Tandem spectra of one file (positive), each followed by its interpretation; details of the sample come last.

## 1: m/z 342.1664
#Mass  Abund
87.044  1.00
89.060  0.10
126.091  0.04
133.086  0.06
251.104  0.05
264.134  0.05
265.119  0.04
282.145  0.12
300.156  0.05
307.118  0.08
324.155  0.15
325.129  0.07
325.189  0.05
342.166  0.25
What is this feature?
Tentative composition C15H24N3O6+. Observed at 247 s.
Peak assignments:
87.044 = C4H7O2+
89.060 = C4H9O2+
126.091 = C7H12NO+
133.086 = C6H13O3+
251.104 = C12H15N2O4+
264.134 = C13H18N3O3+
265.119 = C13H17N2O4+
282.145 = C13H20N3O4+
300.156 = C13H22N3O5+
342.166 = C15H24N3O6+ (precursor)

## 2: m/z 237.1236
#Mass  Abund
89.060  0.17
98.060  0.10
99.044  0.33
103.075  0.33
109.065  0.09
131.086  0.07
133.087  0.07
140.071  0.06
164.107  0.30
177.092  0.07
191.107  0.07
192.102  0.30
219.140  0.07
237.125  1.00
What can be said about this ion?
The ion is C12H17N2O3+. Observed at 248 s.
Peak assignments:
98.060 = C5H8NO+
99.044 = C5H7O2+
103.075 = C5H11O2+
109.065 = C7H9O+
131.086 = C10H11+
140.071 = C7H10NO2+
164.107 = C10H14NO+
177.092 = C11H13O2+
192.102 = C11H14NO2+
237.125 = C12H17N2O3+ (precursor)

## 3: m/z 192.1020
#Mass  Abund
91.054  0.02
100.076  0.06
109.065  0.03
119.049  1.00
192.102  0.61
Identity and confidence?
The ion is C11H14NO2+. Observed at 226 s.
Peak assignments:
100.076 = C5H10NO+
119.049 = C8H7O+
192.102 = C11H14NO2+ (precursor)

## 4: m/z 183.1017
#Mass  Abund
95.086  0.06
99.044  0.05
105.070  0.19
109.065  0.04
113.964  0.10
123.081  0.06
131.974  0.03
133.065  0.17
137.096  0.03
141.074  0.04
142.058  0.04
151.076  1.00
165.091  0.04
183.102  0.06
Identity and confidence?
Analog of Ginkgotoxin (COCc1c(CO)cnc(C)c1O); mass difference -0.9952, +CH -N. Ion C10H15O3+, neutral C10H14O3. The scaffold is a hypothesis. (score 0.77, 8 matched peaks). Observed at 233 s.
Peak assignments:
95.086 = C7H11+
105.070 = C8H9+
123.081 = C8H11O+
133.065 = C9H9O+
151.076 = C9H11O2+
183.102 = C10H15O3+ (precursor)

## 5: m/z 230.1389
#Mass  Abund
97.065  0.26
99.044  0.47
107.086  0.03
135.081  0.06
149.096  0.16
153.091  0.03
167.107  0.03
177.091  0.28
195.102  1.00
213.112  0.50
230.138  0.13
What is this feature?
The ion is C11H20NO4+. Likely class: Lactones. Observed at 254 s.
Peak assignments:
97.065 = C6H9O+
99.044 = C5H7O2+
135.081 = C9H11O+
149.096 = C10H13O+
177.091 = C11H13O2+
195.102 = C11H15O3+
213.112 = C11H17O4+
230.138 = C11H20NO4+ (precursor)

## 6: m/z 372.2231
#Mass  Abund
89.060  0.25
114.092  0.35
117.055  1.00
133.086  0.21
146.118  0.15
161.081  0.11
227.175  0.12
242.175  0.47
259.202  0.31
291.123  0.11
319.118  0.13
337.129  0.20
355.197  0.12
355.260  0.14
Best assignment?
The ion is C15H34NO9+. Likely class: Carboxylic acids and derivatives. Observed at 251 s.
Peak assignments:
89.060 = C4H9O2+
117.055 = C5H9O3+
133.086 = C6H13O3+
161.081 = C7H13O4+
242.175 = C13H24NO3+
355.197 = C15H31O9+

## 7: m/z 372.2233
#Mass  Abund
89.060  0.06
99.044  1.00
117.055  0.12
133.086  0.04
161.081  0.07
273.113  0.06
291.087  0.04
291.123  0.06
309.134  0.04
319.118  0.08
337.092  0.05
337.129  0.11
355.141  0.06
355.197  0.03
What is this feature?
C15H34NO9+; most likely C15H30O9 as [M+NH4]+. No structure assigned. Likely class: Carboxylic acids and derivatives. Observed at 225 s.
Peak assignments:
89.060 = C4H9O2+
99.044 = C5H7O2+
117.055 = C5H9O3+
133.086 = C6H13O3+
161.081 = C7H13O4+

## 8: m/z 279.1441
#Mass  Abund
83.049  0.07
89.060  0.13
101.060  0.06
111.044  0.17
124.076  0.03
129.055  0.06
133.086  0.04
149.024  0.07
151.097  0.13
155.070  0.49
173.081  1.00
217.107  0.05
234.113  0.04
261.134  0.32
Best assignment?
The ion is C12H23O7+. Observed at 243 s.
Peak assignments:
83.049 = C5H7O+
89.060 = C4H9O2+
101.060 = C5H9O2+
111.044 = C6H7O2+
129.055 = C6H9O3+
149.024 = C8H5O3+
151.097 = C6H15O4+
173.081 = C8H13O4+
217.107 = C10H17O5+
261.134 = C12H21O6+

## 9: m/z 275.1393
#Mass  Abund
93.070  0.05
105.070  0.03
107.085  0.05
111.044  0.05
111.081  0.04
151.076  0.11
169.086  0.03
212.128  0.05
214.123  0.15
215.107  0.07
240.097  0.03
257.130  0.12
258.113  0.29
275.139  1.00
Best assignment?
The ion is C15H19N2O3+. Observed at 236 s.
Peak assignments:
93.070 = C7H9+
105.070 = C8H9+
107.085 = C8H11+
111.044 = C6H7O2+
111.081 = C7H11O+
151.076 = C9H11O2+
169.086 = C9H13O3+
214.123 = C14H16NO+
215.107 = C14H15O2+
258.113 = C15H16NO3+
275.139 = C15H19N2O3+ (precursor)

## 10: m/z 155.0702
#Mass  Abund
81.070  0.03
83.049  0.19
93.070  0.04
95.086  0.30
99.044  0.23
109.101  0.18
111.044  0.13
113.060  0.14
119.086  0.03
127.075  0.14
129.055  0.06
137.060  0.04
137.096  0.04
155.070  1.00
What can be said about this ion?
The ion is C8H11O3+. Observed at 216 s.
Peak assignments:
81.070 = C6H9+
83.049 = C5H7O+
93.070 = C7H9+
99.044 = C5H7O2+
111.044 = C6H7O2+
113.060 = C6H9O2+
127.075 = C7H11O2+
129.055 = C6H9O3+
137.060 = C8H9O2+
155.070 = C8H11O3+ (precursor)

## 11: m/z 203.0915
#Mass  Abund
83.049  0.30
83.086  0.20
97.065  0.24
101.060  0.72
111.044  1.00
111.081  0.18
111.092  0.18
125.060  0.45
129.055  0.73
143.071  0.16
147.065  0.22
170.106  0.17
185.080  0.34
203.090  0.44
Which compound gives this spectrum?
C9H15O5+; most likely C9H14O5 as [M+H]+. No structure assigned. Observed at 237 s.
Peak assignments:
83.049 = C5H7O+
83.086 = C6H11+
97.065 = C6H9O+
101.060 = C5H9O2+
111.044 = C6H7O2+
111.081 = C7H11O+
125.060 = C7H9O2+
129.055 = C6H9O3+
143.071 = C7H11O3+
147.065 = C6H11O4+
185.080 = C9H13O4+
203.090 = C9H15O5+ (precursor)

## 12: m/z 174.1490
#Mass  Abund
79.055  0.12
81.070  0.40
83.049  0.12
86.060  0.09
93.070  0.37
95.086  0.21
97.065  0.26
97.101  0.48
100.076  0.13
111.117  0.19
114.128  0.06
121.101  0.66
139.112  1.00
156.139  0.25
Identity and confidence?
The ion is C9H20NO2+. Likely class: Fatty Acyls. Observed at 255 s.
Peak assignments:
79.055 = C6H7+
81.070 = C6H9+
83.049 = C5H7O+
86.060 = C4H8NO+
93.070 = C7H9+
95.086 = C7H11+
97.065 = C6H9O+
97.101 = C7H13+
100.076 = C5H10NO+
111.117 = C8H15+
114.128 = C7H16N+
121.101 = C9H13+
139.112 = C9H15O+
156.139 = C9H18NO+

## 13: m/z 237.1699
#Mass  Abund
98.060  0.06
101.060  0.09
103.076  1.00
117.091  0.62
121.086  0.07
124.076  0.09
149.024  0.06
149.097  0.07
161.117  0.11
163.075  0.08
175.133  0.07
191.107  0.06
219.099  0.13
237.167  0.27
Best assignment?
C11H25O5+; most likely C11H24O5 as [M+H]+. No structure assigned. Likely class: Organooxygen compounds. Observed at 244 s.
Peak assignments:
101.060 = C5H9O2+
103.076 = C5H11O2+
117.091 = C6H13O2+
121.086 = C5H13O3+
149.097 = C10H13O+
161.117 = C8H17O3+
175.133 = C9H19O3+
237.167 = C11H25O5+ (precursor)

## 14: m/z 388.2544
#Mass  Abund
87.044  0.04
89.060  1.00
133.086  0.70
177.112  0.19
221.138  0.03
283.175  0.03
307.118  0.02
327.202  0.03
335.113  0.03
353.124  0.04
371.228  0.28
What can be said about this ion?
[M+NH4]+ of C16H34O9: Octaethylene glycol, OCCOCCOCCOCCOCCOCCOCCOCCO. Likely class: Organooxygen compounds. Observed at 220 s.
Peak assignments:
89.060 = C4H9O2+
133.086 = C6H13O3+
177.112 = C8H17O4+
371.228 = C16H35O9+
Structure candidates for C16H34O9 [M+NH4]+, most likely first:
Octaethylene glycol, OCCOCCOCCOCCOCCOCCOCCOCCO: 0.91
something else: 0.09

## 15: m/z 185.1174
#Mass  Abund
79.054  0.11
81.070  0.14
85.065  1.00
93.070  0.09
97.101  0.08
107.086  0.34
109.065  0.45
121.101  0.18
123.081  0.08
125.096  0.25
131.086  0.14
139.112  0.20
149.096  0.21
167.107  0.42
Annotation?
The ion is C10H17O3+. Observed at 260 s.
Peak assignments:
79.054 = C6H7+
81.070 = C6H9+
85.065 = C5H9O+
93.070 = C7H9+
97.101 = C7H13+
107.086 = C8H11+
109.065 = C7H9O+
121.101 = C9H13+
123.081 = C8H11O+
125.096 = C8H13O+
131.086 = C10H11+
139.112 = C9H15O+
149.096 = C10H13O+
167.107 = C10H15O2+

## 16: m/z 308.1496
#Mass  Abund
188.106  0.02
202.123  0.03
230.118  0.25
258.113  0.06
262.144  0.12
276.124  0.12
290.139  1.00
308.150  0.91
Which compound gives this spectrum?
C16H22NO5+; most likely C16H21NO5 as [M+H]+. No structure assigned. Observed at 260 s.
Peak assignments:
230.118 = C14H16NO2+
258.113 = C15H16NO3+
262.144 = C15H20NO3+
276.124 = C15H18NO4+
290.139 = C16H20NO4+
308.150 = C16H22NO5+ (precursor)

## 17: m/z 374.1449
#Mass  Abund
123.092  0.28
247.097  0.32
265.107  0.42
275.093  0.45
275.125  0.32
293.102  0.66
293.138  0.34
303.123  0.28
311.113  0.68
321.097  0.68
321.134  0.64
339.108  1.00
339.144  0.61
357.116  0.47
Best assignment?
C16H24NO9+; most likely C16H20O9 as [M+NH4]+. No structure assigned. Observed at 230 s.
Peak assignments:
247.097 = C14H15O4+
265.107 = C14H17O5+
293.102 = C15H17O6+
311.113 = C15H19O7+
321.097 = C16H17O7+
339.108 = C16H19O8+

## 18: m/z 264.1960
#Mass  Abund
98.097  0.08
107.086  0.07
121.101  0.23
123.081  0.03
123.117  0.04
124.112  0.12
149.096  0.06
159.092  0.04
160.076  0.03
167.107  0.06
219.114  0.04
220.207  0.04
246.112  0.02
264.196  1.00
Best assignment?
The ion is C16H26NO2+. Observed at 241 s.
Peak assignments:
98.097 = C6H12N+
107.086 = C8H11+
121.101 = C9H13+
123.081 = C8H11O+
123.117 = C9H15+
124.112 = C8H14N+
149.096 = C10H13O+
167.107 = C10H15O2+
220.207 = C15H26N+
264.196 = C16H26NO2+ (precursor)

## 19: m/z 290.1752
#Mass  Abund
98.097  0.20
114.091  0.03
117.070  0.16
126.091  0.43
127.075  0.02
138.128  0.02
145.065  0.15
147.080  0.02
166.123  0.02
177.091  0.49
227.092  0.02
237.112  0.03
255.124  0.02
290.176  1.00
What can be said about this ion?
The ion is C17H24NO3+. Observed at 250 s.
Peak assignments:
98.097 = C6H12N+
114.091 = C6H12NO+
117.070 = C9H9+
126.091 = C7H12NO+
145.065 = C10H9O+
166.123 = C10H16NO+
177.091 = C11H13O2+
290.176 = C17H24NO3+ (precursor)

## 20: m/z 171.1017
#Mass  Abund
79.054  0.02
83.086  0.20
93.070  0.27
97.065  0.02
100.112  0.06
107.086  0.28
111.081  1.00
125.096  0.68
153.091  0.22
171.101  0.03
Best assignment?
Level 3: related to the [M+H]+ ion of 3-phenyllactic acid, O=C(O)C(O)Cc1ccccc1, with +H4 (+4.0313 Da). Formula C9H14O3, [M+H]+. Most simply four more hydrogens, position undetermined. The link is tentative. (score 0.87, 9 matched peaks). Observed at 261 s.
Peak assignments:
79.054 = C6H7+
83.086 = C6H11+
93.070 = C7H9+
107.086 = C8H11+
111.081 = C7H11O+
125.096 = C8H13O+
153.091 = C9H13O2+
171.101 = C9H15O3+ (precursor)

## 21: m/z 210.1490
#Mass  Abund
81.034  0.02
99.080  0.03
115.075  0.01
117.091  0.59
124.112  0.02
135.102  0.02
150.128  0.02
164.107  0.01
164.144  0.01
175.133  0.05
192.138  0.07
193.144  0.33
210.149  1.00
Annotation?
The ion is C12H20NO2+. Observed at 214 s.
Peak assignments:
99.080 = C6H11O+
117.091 = C6H13O2+
150.128 = C10H16N+
192.138 = C12H18NO+
210.149 = C12H20NO2+ (precursor)

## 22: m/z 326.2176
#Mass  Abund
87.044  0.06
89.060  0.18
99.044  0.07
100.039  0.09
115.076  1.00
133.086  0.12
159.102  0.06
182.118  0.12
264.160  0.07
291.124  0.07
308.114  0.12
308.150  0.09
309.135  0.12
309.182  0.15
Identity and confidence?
C14H32NO7+; most likely C14H28O7 as [M+NH4]+. No structure assigned. Observed at 248 s.
Peak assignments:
87.044 = C4H7O2+
89.060 = C4H9O2+
99.044 = C5H7O2+
115.076 = C6H11O2+
133.086 = C6H13O3+
159.102 = C8H15O3+
Structure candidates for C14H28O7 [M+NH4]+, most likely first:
C=COCCOCCOCCOCCOCCOCCO: 0.13
21-Crown-7, C1COCCOCCOCCOCCOCCOCCO1: 0.03
something else: 0.84

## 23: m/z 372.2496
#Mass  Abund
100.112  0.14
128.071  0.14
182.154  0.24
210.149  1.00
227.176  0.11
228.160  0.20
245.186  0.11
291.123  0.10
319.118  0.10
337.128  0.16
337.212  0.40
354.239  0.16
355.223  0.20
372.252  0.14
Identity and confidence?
C18H34N3O5+; most likely C18H33N3O5 as [M+H]+. No structure assigned. Observed at 240 s.
Peak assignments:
100.112 = C6H14N+
128.071 = C6H10NO2+
182.154 = C11H20NO+
210.149 = C12H20NO2+
227.176 = C12H23N2O2+
228.160 = C12H22NO3+
245.186 = C12H25N2O3+
337.212 = C18H29N2O4+
354.239 = C18H32N3O4+
355.223 = C18H31N2O5+
372.252 = C18H34N3O5+ (precursor)

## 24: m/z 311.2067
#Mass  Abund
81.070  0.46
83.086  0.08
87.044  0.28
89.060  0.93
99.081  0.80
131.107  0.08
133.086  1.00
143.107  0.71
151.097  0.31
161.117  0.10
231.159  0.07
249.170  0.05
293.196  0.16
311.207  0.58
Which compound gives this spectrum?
C14H31O7+; most likely C14H30O7 as [M+H]+. No structure assigned. Observed at 253 s.
Peak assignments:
81.070 = C6H9+
83.086 = C6H11+
87.044 = C4H7O2+
89.060 = C4H9O2+
99.081 = C6H11O+
131.107 = C7H15O2+
133.086 = C6H13O3+
143.107 = C8H15O2+
151.097 = C6H15O4+
161.117 = C8H17O3+
231.159 = C12H23O4+
249.170 = C12H25O5+
293.196 = C14H29O6+
311.207 = C14H31O7+ (precursor)

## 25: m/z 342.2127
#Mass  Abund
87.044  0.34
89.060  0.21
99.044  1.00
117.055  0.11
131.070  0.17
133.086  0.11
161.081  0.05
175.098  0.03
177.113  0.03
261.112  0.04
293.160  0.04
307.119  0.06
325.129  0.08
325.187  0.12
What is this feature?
C14H32NO8+; most likely C14H28O8 as [M+NH4]+. No structure assigned. Observed at 255 s.
Peak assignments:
87.044 = C4H7O2+
89.060 = C4H9O2+
99.044 = C5H7O2+
117.055 = C5H9O3+
131.070 = C6H11O3+
133.086 = C6H13O3+
161.081 = C7H13O4+
293.160 = C13H25O7+
325.187 = C14H29O8+
Structure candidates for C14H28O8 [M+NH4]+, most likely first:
COC(=O)CCOCCOCCOCCOCCOCCO: 0.23
something else: 0.77

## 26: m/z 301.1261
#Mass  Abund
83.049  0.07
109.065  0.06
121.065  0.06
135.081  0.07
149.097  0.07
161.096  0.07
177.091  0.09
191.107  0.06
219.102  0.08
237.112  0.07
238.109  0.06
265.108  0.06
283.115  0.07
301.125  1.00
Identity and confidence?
C12H22NaO7+; most likely C12H22O7 as [M+Na]+. No structure assigned. This ion alone may not settle the call. Observed at 234 s.
Peak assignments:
83.049 = C5H7O+
109.065 = C7H9O+
121.065 = C8H9O+
135.081 = C9H11O+
149.097 = C10H13O+
161.096 = C11H13O+
177.091 = C11H13O2+
301.125 = C12H22NaO7+ (precursor)

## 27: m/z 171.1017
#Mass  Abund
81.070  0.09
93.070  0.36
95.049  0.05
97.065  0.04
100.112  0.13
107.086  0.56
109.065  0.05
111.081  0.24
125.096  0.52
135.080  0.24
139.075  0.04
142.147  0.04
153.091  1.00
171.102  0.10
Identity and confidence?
C9H15O3+; most likely C9H14O3 as [M+H]+. No structure assigned. Observed at 221 s.
Peak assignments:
81.070 = C6H9+
93.070 = C7H9+
95.049 = C6H7O+
97.065 = C6H9O+
107.086 = C8H11+
109.065 = C7H9O+
111.081 = C7H11O+
125.096 = C8H13O+
135.080 = C9H11O+
139.075 = C8H11O2+
153.091 = C9H13O2+
171.102 = C9H15O3+ (precursor)
Structure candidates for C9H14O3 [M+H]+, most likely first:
5-(4-oxopentyl)oxolan-2-one, CC(=O)CCCC1CCC(=O)O1: 0.29
6-(3-oxobutyl)oxan-2-one, CC(=O)CCC1CCCC(=O)O1: 0.08
something else: 0.63

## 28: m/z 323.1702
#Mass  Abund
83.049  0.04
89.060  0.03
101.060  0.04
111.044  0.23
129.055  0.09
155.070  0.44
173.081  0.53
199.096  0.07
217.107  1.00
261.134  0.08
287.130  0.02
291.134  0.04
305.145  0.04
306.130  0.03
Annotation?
The ion is C14H27O8+. Observed at 257 s.
Peak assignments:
83.049 = C5H7O+
111.044 = C6H7O2+
129.055 = C6H9O3+
155.070 = C8H11O3+
173.081 = C8H13O4+
217.107 = C10H17O5+
261.134 = C12H21O6+

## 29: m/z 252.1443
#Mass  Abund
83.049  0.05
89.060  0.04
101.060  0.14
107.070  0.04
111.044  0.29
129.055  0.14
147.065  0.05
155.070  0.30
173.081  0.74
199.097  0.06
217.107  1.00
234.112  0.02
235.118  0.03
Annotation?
The ion is C10H22NO6+. Observed at 223 s.
Peak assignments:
83.049 = C5H7O+
101.060 = C5H9O2+
107.070 = C4H11O3+
111.044 = C6H7O2+
129.055 = C6H9O3+
147.065 = C6H11O4+
155.070 = C8H11O3+
173.081 = C8H13O4+
199.097 = C10H15O4+
217.107 = C10H17O5+

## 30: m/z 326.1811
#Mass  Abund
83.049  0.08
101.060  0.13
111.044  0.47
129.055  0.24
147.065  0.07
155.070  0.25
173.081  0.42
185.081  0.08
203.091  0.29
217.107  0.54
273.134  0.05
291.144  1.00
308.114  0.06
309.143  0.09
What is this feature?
C13H28NO8+; most likely C13H24O8 as [M+NH4]+. No structure assigned. Observed at 213 s.
Peak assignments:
83.049 = C5H7O+
101.060 = C5H9O2+
111.044 = C6H7O2+
129.055 = C6H9O3+
147.065 = C6H11O4+
155.070 = C8H11O3+
173.081 = C8H13O4+
217.107 = C10H17O5+
273.134 = C13H21O6+
291.144 = C13H23O7+
Structure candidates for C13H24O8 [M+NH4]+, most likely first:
O=C(CCCCC(=O)OCC(O)CO)OCCOCCO: 0.10
something else: 0.90

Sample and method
Source given for the study: environmental samples
Mass spectrometer: Q Exactive
Sample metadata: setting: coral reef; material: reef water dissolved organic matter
Title: Moorea2021 Diel PearlJam Recharge
Tags: Coral reefs, DOM
